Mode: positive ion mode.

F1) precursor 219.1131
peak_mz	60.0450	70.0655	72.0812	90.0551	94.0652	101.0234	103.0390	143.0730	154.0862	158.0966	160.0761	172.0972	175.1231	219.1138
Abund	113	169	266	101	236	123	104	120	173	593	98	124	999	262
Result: Composition C12H15N2O2+; not identified further. Estimated probability 0.96. Elutes at 1.0 min.
Peaks: m/z 219.1138 C12H15N2O2+ precursor; m/z 175.1231 C11H15N2+ (loss of CO2); m/z 160.0761 C10H10NO+ (loss of C2H5NO); m/z 158.0966 C11H12N+ (loss of CH3NO2); m/z 154.0862 C8H12NO2+ (loss of C4H3N); m/z 143.0730 C10H9N+•; m/z 94.0652 C6H8N+; m/z 90.0551 C3H8NO2+; m/z 72.0812 C4H10N+; m/z 70.0655 C4H8N+; m/z 60.0450 C2H6NO+

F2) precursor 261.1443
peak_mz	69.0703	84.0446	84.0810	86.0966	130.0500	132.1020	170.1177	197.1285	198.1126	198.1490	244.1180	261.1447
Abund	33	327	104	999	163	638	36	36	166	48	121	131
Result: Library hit: gamma-Glutamylleucine; C11H20N2O5; [M+H]+; CC(C)CC(NC(=O)CCC(N)C(=O)O)C(=O)O. Regioisomers cannot be ruled out by MS2. (Carboxylic acids and derivatives). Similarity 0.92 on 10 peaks. Elutes at 1.0 min.
Peaks: m/z 261.1447 C11H21N2O5+ precursor; m/z 244.1180 C11H18NO5+ (loss of NH3); m/z 198.1126 C10H16NO3+ (loss of CH5NO2); m/z 170.1177 C9H16NO2+ (loss of C2H5NO3); m/z 132.1020 C6H14NO2+; m/z 130.0500 C5H8NO3+; m/z 86.0966 C5H12N+; m/z 84.0446 C4H6NO+

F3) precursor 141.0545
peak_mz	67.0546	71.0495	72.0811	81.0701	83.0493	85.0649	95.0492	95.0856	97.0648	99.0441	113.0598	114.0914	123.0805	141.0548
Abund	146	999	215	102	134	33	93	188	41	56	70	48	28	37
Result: C7H9O3+; most likely C7H8O3 as [M+H]+. No structure assigned. Estimated probability 0.74. Elutes at 1.1 min.
Peaks: m/z 141.0548 C7H9O3+ precursor; m/z 113.0598 C6H9O2+ (loss of CO); m/z 99.0441 C5H7O2+ (loss of C2H2O); m/z 97.0648 C6H9O+ (loss of CO2); m/z 95.0492 C6H7O+ (loss of CH2O2); m/z 83.0493 C5H7O+ (loss of C2H2O2); m/z 71.0495 C4H7O+ (loss of C3H2O2); m/z 67.0546 C5H7+ (loss of C2H2O3)

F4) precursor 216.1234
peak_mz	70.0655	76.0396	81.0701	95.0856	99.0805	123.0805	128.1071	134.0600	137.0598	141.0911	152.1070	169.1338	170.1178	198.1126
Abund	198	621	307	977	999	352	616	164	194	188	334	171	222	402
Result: C10H18NO4+; most likely C10H17NO4 as [M+H]+. No structure assigned. Class: Carboxylic acids and derivatives. Estimated probability 0.93. Elutes at 1.1 min.
Peaks: m/z 198.1126 C10H16NO3+ (loss of H2O); m/z 170.1178 C9H16NO2+ (loss of CH2O2); m/z 152.1070 C9H14NO+ (loss of CH2O2 + H2O); m/z 141.0911 C8H13O2+ (loss of C2H5NO2); m/z 137.0598 C8H9O2+ (loss of C2H9NO2); m/z 134.0600 C8H8NO+ (loss of C2H10O3); m/z 128.1071 C7H14NO+ (loss of C3H4O3); m/z 123.0805 C8H11O+ (loss of C2H7NO3); m/z 99.0805 C6H11O+; m/z 95.0856 C7H11+; m/z 81.0701 C6H9+; m/z 76.0396 C2H6NO2+; m/z 70.0655 C4H8N+

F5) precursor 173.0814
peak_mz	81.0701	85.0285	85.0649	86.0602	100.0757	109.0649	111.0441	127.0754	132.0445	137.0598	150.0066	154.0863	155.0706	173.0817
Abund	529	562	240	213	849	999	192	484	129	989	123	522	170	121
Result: Composition C8H13O4+; not identified further. Estimated probability 1.00. Elutes at 1.1 min.
Peaks: m/z 173.0817 C8H13O4+ precursor; m/z 155.0706 C8H11O3+ (loss of H2O); m/z 137.0598 C8H9O2+ (loss of 2 H2O); m/z 127.0754 C7H11O2+ (loss of CH2O2); m/z 111.0441 C6H7O2+ (loss of C2H6O2); m/z 109.0649 C7H9O+ (loss of CH2O2 + H2O); m/z 85.0649 C5H9O+ (loss of C3H4O3); m/z 85.0285 C4H5O2+ (loss of C4H8O2); m/z 81.0701 C6H9+ (loss of C2H4O4)

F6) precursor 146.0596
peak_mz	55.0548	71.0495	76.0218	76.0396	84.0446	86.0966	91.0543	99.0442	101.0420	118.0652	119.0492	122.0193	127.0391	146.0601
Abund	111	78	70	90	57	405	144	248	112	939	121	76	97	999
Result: Composition C9H8NO+; not identified further. Possibly formed in the source. Estimated probability 0.95. Elutes at 1.1 min.
Peaks: m/z 146.0601 C9H8NO+ precursor; m/z 119.0492 C8H7O+ (loss of HCN); m/z 118.0652 C8H8N+ (loss of CO); m/z 91.0543 C7H7+ (loss of C2HNO)

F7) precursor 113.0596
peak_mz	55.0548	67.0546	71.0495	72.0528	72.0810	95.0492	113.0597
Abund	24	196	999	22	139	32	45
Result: Composition C6H9O2+; not identified further. Estimated probability 1.00. Elutes at 1.1 min.
Peaks: m/z 113.0597 C6H9O2+ precursor; m/z 71.0495 C4H7O+ (loss of C2H2O); m/z 67.0546 C5H7+ (loss of CH2O2)

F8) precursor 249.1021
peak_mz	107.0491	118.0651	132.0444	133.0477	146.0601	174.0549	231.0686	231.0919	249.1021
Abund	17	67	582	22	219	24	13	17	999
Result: C16H13N2O+; most likely C16H12N2O as [M+H]+. No structure assigned. Class: Indoles and derivatives. Estimated probability 0.94. Elutes at 1.1 min.
Peaks: m/z 249.1021 C16H13N2O+ precursor; m/z 146.0601 C9H8NO+; m/z 132.0444 C8H6NO+; m/z 118.0651 C8H8N+
Ranked candidates for C16H12N2O [M+H]+: 2-(1H-indol-3-yl)-1,2-dihydroindol-3-one, O=C1c2ccccc2NC1c1c[nH]c2ccccc12: 0.33; 3-(1H-indol-3-yl)-1,3-dihydroindol-2-one, OC1=Nc2ccccc2C1c1c[nH]c2ccccc12 (in silico): 0.04; 2-(1H-indol-3-ylmethylideneamino)benzaldehyde, O=Cc1ccccc1N=Cc1c[nH]c2ccccc12: 0.04; none of these: 0.59

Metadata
Sample origin: Homo sapiens
MS platform: Q Exactive
Method: C18 positive ESI, Q Exactive
Material: urine
Extract: methanol
Clinical group: healthy
Project: Amerindians UrbanizationGradient
Accession: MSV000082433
